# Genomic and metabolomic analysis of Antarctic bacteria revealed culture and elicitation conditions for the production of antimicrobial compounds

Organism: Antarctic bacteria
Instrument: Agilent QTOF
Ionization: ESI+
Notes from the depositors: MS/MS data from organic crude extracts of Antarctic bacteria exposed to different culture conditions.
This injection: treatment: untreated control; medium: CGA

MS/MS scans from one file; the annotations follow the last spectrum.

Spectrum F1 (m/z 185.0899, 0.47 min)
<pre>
#1 (55.9333,0.080)
#2 (56.9633,0.049)
#3 (57.0355,0.053)
#4 (58.0658,0.277) = C3H8N+ (loss of C5H5NO3)
#5 (59.0713,0.076)
#6 (68.0496,1.000) = C4H6N+ (loss of C4H7NO3)
#7 (69.0517,0.053)
#8 (72.0457,0.251) = C3H6NO+ (loss of C5H7NO2)
#9 (72.9352,0.067)
#10 (82.9806,0.137)
#11 (86.0612,0.384) = C4H8NO+ (loss of C4H5NO2)
#12 (87.0678,0.078)
#13 (94.0688,0.048)
#14 (113.0770,0.053)
</pre>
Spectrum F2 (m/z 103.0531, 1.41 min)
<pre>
#1 (51.0222,0.293) = C4H3+ (loss of C4H4)
#2 (52.0258,0.020)
#3 (65.0359,0.024)
#4 (77.0373,1.000) = C6H5+ (loss of C2H2)
#5 (78.0420,0.033)
#6 (101.0407,0.027)
#7 (103.0535,0.170) = C8H7+ (precursor)
</pre>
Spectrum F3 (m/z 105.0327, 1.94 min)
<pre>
#1 (50.0157,0.114)
#2 (51.0230,1.000) = C4H3+ (loss of C3H2O)
#3 (52.0243,0.031)
#4 (65.0401,0.022)
#5 (74.0139,0.030)
#6 (75.0241,0.057)
#7 (77.0375,0.329) = C6H5+ (loss of CO)
</pre>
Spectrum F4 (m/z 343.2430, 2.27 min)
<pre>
#1 (57.0682,0.614) = C4H9+
#2 (58.0657,0.238)
#3 (67.0529,1.000)
#4 (81.0675,0.238)
#5 (89.0568,0.319)
#6 (104.0523,0.176)
#7 (105.0706,0.562) = C8H9+
#8 (155.0297,0.382)
#9 (156.0921,0.214)
#10 (183.1126,0.220)
#11 (187.1463,0.287)
#12 (204.0897,0.387)
#13 (210.0880,0.181)
#14 (254.1160,0.292)
</pre>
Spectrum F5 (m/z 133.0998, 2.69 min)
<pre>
#1 (55.0537,0.111) = C4H7+ (loss of C6H6)
#2 (58.0645,0.144)
#3 (65.0379,0.121) = C5H5+ (loss of C5H8)
#4 (78.0313,0.135)
#5 (78.0486,0.129)
#6 (79.0545,0.228) = C6H7+ (loss of C4H6)
#7 (81.0659,0.055)
#8 (91.0539,1.000) = C7H7+ (loss of C3H6)
#9 (103.0605,0.178)
#10 (104.0610,0.633)
#11 (105.0635,0.253)
#12 (107.0865,0.260) = C8H11+ (loss of C2H2)
#13 (131.0818,0.119)
#14 (133.1024,0.133) = C10H13+ (precursor)
</pre>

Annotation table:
F1 (185.0899): Likely formula C8H12N2O3 ([M+H]+, ion C8H13N2O3+).
Ranked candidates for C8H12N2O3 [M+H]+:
S,R,R-cyclo(Ala, OHPro), CC1N=C(O)C2CC(O)CN2C1=O 21%
none of these 79%
F2 (103.0531): Ion formula C8H7+; adduct and structure open. Confidence 0.91.
F3 (105.0327): Tentative composition C7H5O+.
Ranked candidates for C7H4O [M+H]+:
bicyclo[4.1.0]hepta-1,3,5-trien-7-one, O=c1c2ccccc12 15%
C#CC=CC#CC=O (in silico) 6%
bicyclo[2.2.0]hexa-1(4),2,5-triene-2-carbaldehyde, O=Cc1cc2ccc1=2 3%
none of these 76%
F4 (343.2430): Likely formula C17H36O5 ([M+Na]+, ion C17H36NaO5+). Likely class: Organooxygen compounds. This ion alone may not settle the call. Confidence 0.92.
F5 (133.0998): Ion formula C10H13+; adduct and structure open.
